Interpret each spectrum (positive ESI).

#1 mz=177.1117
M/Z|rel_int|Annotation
83.049|70|C5H7O+ (loss of C3H10O3)
91.047|42|
97.065|235|C6H9O+ (loss of C2H8O3)
97.969|32|
98.067|39|
101.059|31|
105.068|32|
121.066|52|
141.053|82|
141.090|1000|C8H13O2+ (loss of 2 H2O)
141.956|41|
142.098|68|
143.068|62|
143.117|54|
153.025|35|
157.972|45|
159.066|31|
159.101|391|C8H15O3+ (loss of H2O)
159.969|122|
160.105|35|
177.113|245|C8H17O4+ (precursor)
Annotation: Likely formula C8H16O4 ([M+H]+, ion C8H17O4+). Eluted at 1.0 min.

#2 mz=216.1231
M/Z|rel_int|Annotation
95.088|66|
98.059|59|C5H8NO+ (loss of C5H10O3)
101.059|140|C5H9O2+ (loss of C5H9NO2)
107.085|152|C8H11+ (loss of C2H7NO4)
109.097|55|
111.079|144|C7H11O+ (loss of C3H7NO3)
121.065|63|C8H9O+ (loss of C2H9NO3)
121.102|81|C9H13+ (loss of CH5NO4)
125.090|66|
127.113|85|
130.120|55|
131.072|64|
135.077|102|
139.074|139|C8H11O2+ (loss of C2H7NO2)
140.082|79|
141.052|70|
153.092|262|C9H13O2+ (loss of CH5NO2)
157.089|56|
161.090|66|
163.076|274|C10H11O2+ (loss of 2 H2O + NH3)
170.120|52|
171.103|62|C9H15O3+ (loss of CH3NO)
179.107|56|
180.080|64|
180.128|62|
181.086|1000|C10H13O3+ (loss of H2O + NH3)
181.169|60|
183.094|68|
197.117|176|
198.150|430|
198.176|83|
199.095|834|C10H15O4+ (loss of NH3)
199.156|60|
200.097|213|
200.134|55|
216.121|427|C10H18NO4+ (precursor)
Annotation: Ion formula C10H18NO4+; adduct and structure open. Eluted at 2.2 min.

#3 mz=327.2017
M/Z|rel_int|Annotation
89.059|205|C4H9O2+ (*CCOCCO)
133.086|387|C6H13O3+ (*CCOCCOCCO)
134.088|17|
177.112|209|C8H17O4+ (*CCOCCOCCOCCO)
178.119|21|
195.118|13|
197.079|14|
221.140|29|
239.150|59|C10H23O6+ (*OCCOCCOCCOCCOCCO)
283.173|43|C12H27O7+ (loss of C2H4O)
309.183|12|
309.233|20|
325.156|12|
327.201|1000|C14H31O8+ (precursor)
Annotation: heptaethylene glycol, OCCOCCOCCOCCOCCOCCOCCO; C14H30O8, [M+H]+. No standard was run. Eluted at 2.3 min.
Structure candidates for C14H30O8 [M+H]+, most likely first: heptaethylene glycol, OCCOCCOCCOCCOCCOCCOCCO 94% | not listed 6%

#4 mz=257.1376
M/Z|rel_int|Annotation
97.063|85|
99.042|271|
101.061|112|
102.091|97|
117.069|75|C9H9+ (loss of C4H12O5)
123.117|79|C9H15+ (loss of C4H6O5)
125.056|84|
133.065|639|C9H9O+ (loss of C4H12O4)
137.060|1000|C8H9O2+ (loss of C5H12O3)
138.062|141|
139.109|85|
140.068|77|
141.092|119|C8H13O2+ (loss of C5H8O3)
143.101|99|
149.058|77|
163.077|81|
163.119|119|
165.092|938|C10H13O2+ (loss of C3H8O3)
166.099|136|C10H14O2+•
177.123|77|
183.101|646|C10H15O3+ (loss of C3H6O2)
193.083|141|
202.105|231|
203.114|105|
211.100|101|
213.111|78|C11H17O4+ (loss of C2H4O)
220.107|80|
221.124|188|
221.154|96|
223.094|216|
238.151|80|
239.084|115|
239.127|390|C13H19O4+ (loss of H2O)
240.129|164|
241.141|234|
257.138|767|C13H21O5+ (precursor)
Annotation: Ion formula C13H21O5+; adduct and structure open. Eluted at 2.4 min.

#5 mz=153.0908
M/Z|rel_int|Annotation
85.066|123|C5H9O+ (loss of C4H4O)
93.033|162|C6H5O+ (loss of C3H8O)
93.069|82|C7H9+ (loss of C2H4O2)
95.048|169|
97.065|88|C6H9O+ (loss of C3H4O)
109.065|196|C7H9O+ (loss of C2H4O)
111.043|158|C6H7O2+ (loss of C3H6)
111.080|397|C7H11O+ (loss of C2H2O)
112.085|44|
117.069|121|C9H9+ (loss of 2 H2O)
123.038|103|
125.058|153|
125.097|80|C8H13O+ (loss of CO)
127.109|80|
135.059|88|
135.078|236|
136.950|95|
141.048|106|
153.091|1000|C9H13O2+ (precursor)
Annotation: Ion formula C9H13O2+; adduct and structure open. Eluted at 2.5 min.

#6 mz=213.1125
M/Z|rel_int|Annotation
89.058|69|
94.075|62|
100.050|101|
105.032|138|
105.079|119|
112.084|82|
127.111|88|C8H15O+ (loss of C3H2O3)
129.053|101|
134.067|83|
135.080|98|C9H11O+ (loss of C2H6O3)
137.090|54|
138.989|75|
139.036|71|
140.114|91|
145.071|93|
149.096|68|C10H13O+ (loss of CH2O2 + H2O)
153.058|83|
153.092|416|C9H13O2+ (loss of C2H4O2)
154.092|138|
159.079|76|C11H11O+ (loss of 3 H2O)
160.085|97|
160.116|81|
163.077|117|
167.074|272|
167.107|262|C10H15O2+ (loss of CH2O2)
177.099|64|
179.062|61|
180.077|61|
182.029|91|
183.173|98|
191.065|114|
195.101|1000|C11H15O3+ (loss of H2O)
196.137|68|
197.118|66|
205.016|263|
207.045|111|
Annotation: Ion formula C11H17O4+; adduct and structure open. Eluted at 2.5 min.
Structure candidates for C11H16O4 [M+H]+, most likely first: Delitpyrone E, CCC(O)Cc1c(OC)cc(=O)oc1C 7% | 6-(3-hydroxybutyl)-4-methoxy-5-methylpyran-2-one, COc1cc(=O)oc(CCC(C)O)c1C 5% | Xylapyrone C, COc1cc(CCCCCO)oc(=O)c1 5% | not listed 83%

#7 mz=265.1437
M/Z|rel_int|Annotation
95.049|21|C6H7O+ (loss of C9H14O3)
111.044|35|C6H7O2+ (loss of C9H14O2)
119.085|26|C9H11+ (loss of C6H10O4)
129.063|16|
131.086|25|C10H11+ (loss of C5H10O4)
133.063|33|
145.101|38|C11H13+ (loss of C4H8O4)
147.082|23|
148.082|19|
155.108|60|
157.064|19|
159.080|48|C11H11O+ (loss of C4H10O3)
159.114|64|
161.097|38|C11H13O+ (loss of C4H8O3)
167.106|17|C10H15O2+ (loss of C5H6O2)
168.090|17|
172.091|33|
173.099|17|
175.075|91|C11H11O2+ (loss of C4H10O2)
176.082|17|C11H12O2+•
187.111|63|C13H15O+ (loss of C2H6O3)
189.091|85|C12H13O2+ (loss of C3H8O2)
191.105|29|C12H15O2+ (loss of C3H6O2)
193.084|108|C11H13O3+ (loss of C4H8O)
193.122|22|C12H17O2+ (loss of C3H4O2)
199.109|38|
201.114|24|
205.124|26|C13H17O2+ (loss of C2H4O2)
209.116|39|C12H17O3+ (loss of C3H4O)
211.109|27|
217.125|41|
235.127|17|
247.133|73|C15H19O3+ (loss of H2O)
248.133|17|
249.110|64|C14H17O4+ (loss of CH4)
265.143|1000|C15H21O4+ (precursor)
Annotation: Ion formula C15H21O4+; adduct and structure open. Eluted at 2.6 min.

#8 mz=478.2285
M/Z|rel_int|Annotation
97.028|223|C5H5O2+
107.047|406|
115.039|781|C5H7O3+
127.038|123|C6H7O3+
133.050|1000|C5H9O4+
145.049|146|C6H9O4+
149.059|169|C9H9O2+
149.096|433|C10H13O+
150.074|163|
163.064|68|
173.061|130|C11H9O2+
173.095|126|C12H13O+
191.106|118|C12H15O2+
192.110|96|
193.062|108|
197.097|101|C14H13O+
203.067|92|
209.117|493|C12H17O3+
215.104|97|
227.107|133|C15H15O2+
233.081|88|C13H13O4+
233.117|117|C14H17O3+
234.122|67|
241.068|74|
245.115|180|
257.116|82|C16H17O3+
259.082|189|C11H15O7+
263.128|207|
275.125|193|
295.101|302|C11H19O9+ (loss of C10H17NO2)
299.151|90|
329.160|343|C16H25O7+ (loss of C5H11NO4)
367.108|68|
416.257|74|
476.250|78|
478.222|166|C21H36NO11+ (precursor)
Annotation: Level 2: C21H32O11 | [M+NH4]+ | CC(CCc1ccc(O)cc1)OC1OC(COC2OCC(O)(CO)C2O)C(O)C(O)C1O Stereochemistry is not determined. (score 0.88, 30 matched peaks). Eluted at 2.7 min.

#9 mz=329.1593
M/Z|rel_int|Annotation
99.042|46|
107.048|1000|C7H7O+
108.053|45|
123.045|53|
131.051|87|
145.054|57|
147.049|44|
149.058|124|
149.095|464|C10H13O+ (loss of C6H12O6)
169.067|62|
173.058|518|
173.094|51|
174.062|55|
185.096|100|C13H13O+ (loss of C3H12O6)
191.102|46|
197.061|56|C13H9O2+ (loss of C3H16O5)
197.095|74|C14H13O+ (loss of C2H12O6)
203.069|102|
203.106|54|C13H15O2+ (loss of C3H10O5)
207.102|55|C12H15O3+ (loss of C4H10O4)
211.113|44|C15H15O+ (loss of CH10O6)
215.069|83|C13H11O3+ (loss of C3H14O4)
215.105|363|C14H15O2+ (loss of C2H10O5)
216.072|48|
217.122|51|C14H17O2+ (loss of C2H8O5)
229.122|62|C15H17O2+ (loss of CH8O5)
233.082|284|C13H13O4+ (loss of C3H12O3)
233.117|146|C14H17O3+ (loss of C2H8O4)
239.107|59|C16H15O2+ (loss of H10O5)
245.123|44|
257.114|80|
275.129|155|C16H19O4+ (loss of 3 H2O)
277.124|96|
293.209|49|
311.180|56|
329.162|44|C16H25O7+ (precursor)
Annotation: Likely formula C16H24O7 ([M+H]+, ion C16H25O7+). Eluted at 2.7 min.
Structure candidates for C16H24O7 [M+H]+, most likely first: Rhododendrin, CC(CCc1ccc(O)cc1)OC1OC(CO)C(O)C(O)C1O 47% | CC(O)CCc1ccc(OC2OC(CO)C(O)C(O)C2O)cc1 10% | not listed 43%

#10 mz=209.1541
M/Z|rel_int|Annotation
81.071|54|C6H9+ (loss of C7H12O2)
85.064|36|C5H9O+ (loss of C8H12O)
95.086|41|C7H11+ (loss of C6H10O2)
99.043|189|C5H7O2+ (loss of C8H14)
109.063|46|
109.100|117|
111.077|80|
119.084|102|C9H11+ (loss of C4H10O2)
121.062|36|
121.100|94|C9H13+ (loss of C4H8O2)
122.104|38|
123.080|263|C8H11O+ (loss of C5H10O)
123.120|48|
125.093|41|
125.114|48|
127.078|50|
127.109|217|
128.114|43|
133.101|157|C10H13+ (loss of C3H8O2)
135.117|63|C10H15+ (loss of C3H6O2)
149.060|146|
149.097|58|
149.134|60|C11H17+ (loss of C2H4O2)
151.074|56|C9H11O2+ (loss of C4H10)
151.111|443|C10H15O+ (loss of C3H6O)
153.098|46|
155.055|53|
163.114|41|
165.128|68|C11H17O+ (loss of C2H4O)
167.144|42|C11H19O+ (loss of C2H2O)
173.132|115|C13H17+ (loss of 2 H2O)
175.146|48|
191.105|98|
191.143|330|C13H19O+ (loss of H2O)
192.090|37|
209.155|1000|C13H21O2+ (precursor)
Annotation: Ion formula C13H21O2+; adduct and structure open. Eluted at 3.1 min.

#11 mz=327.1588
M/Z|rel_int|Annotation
121.064|51|C8H9O+
131.049|50|C9H7O+ (loss of C11H16O3)
133.066|228|
134.067|55|
135.080|96|C9H11O+ (loss of C11H12O3)
137.060|1000|C8H9O2+ (loss of C12H14O2)
138.063|57|
145.066|135|C10H9O+ (loss of C10H14O3)
149.058|53|
151.074|149|C9H11O2+ (loss of C11H12O2)
163.076|673|C10H11O2+ (loss of C10H12O2)
171.079|42|
175.077|60|
177.090|64|C11H13O2+ (loss of C9H10O2)
189.089|88|
203.104|37|
207.139|40|
209.155|44|
220.086|36|
235.109|56|
256.109|42|
263.104|62|
264.114|36|
275.198|43|
293.208|50|
295.134|408|C19H19O3+ (loss of CH4O)
295.174|42|
296.134|102|
297.132|53|
308.146|51|
309.217|71|
311.180|39|
311.220|49|
325.161|69|
325.196|164|
327.158|867|C20H23O4+ (precursor)
Annotation: Ion formula C20H23O4+; adduct and structure open. Eluted at 3.1 min.
Structure candidates, most likely first: Secoisolariciresinol, COc1cc(CC(CO)C(CO)Cc2ccc(O)c(OC)c2)ccc1O as [M+H-2H2O]+ 30% | COc1ccc2c(c1)CC(C1COc3ccc(OC)cc3C1)CO2 as [M+H]+ 3% | not listed 67%

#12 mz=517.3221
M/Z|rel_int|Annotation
87.044|40|C4H7O2+
89.060|352|C4H9O2+
103.075|750|C5H11O2+
104.078|78|
133.086|564|C6H13O3+
134.088|78|
137.059|60|C8H9O2+
141.089|41|
147.101|735|C7H15O3+
148.108|51|
155.066|52|
177.112|383|C8H17O4+
180.075|44|
181.048|44|C9H9O4+
191.128|104|C9H19O4+
211.096|620|C11H15O4+
212.100|136|
221.136|183|
235.159|42|
239.147|41|
259.135|45|
265.134|42|
265.159|41|C19H21O+
266.089|41|
285.111|102|
297.108|99|
304.207|44|
305.136|113|
307.152|107|
309.193|82|
327.210|41|
353.219|89|C16H33O8+ (loss of C7H16O4)
451.179|70|
473.296|76|C21H45O11+ (loss of C2H4O)
481.190|69|
517.321|1000|C23H49O12+ (precursor)
Annotation: Likely formula C23H48O12 ([M+H]+, ion C23H49O12+). Eluted at 3.2 min.
Structure candidates for C23H48O12 [M+H]+, most likely first: COCCOCCOCCOCCOCCOCCOCCOCCOCCOCCOCCO 52% | CC(O)COCCOCCOCCOCCOCCOCCOCCOCCOCCOCCO 4% | not listed 44%

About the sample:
Study organism: Homo sapiens
MS platform: maXis
Preparation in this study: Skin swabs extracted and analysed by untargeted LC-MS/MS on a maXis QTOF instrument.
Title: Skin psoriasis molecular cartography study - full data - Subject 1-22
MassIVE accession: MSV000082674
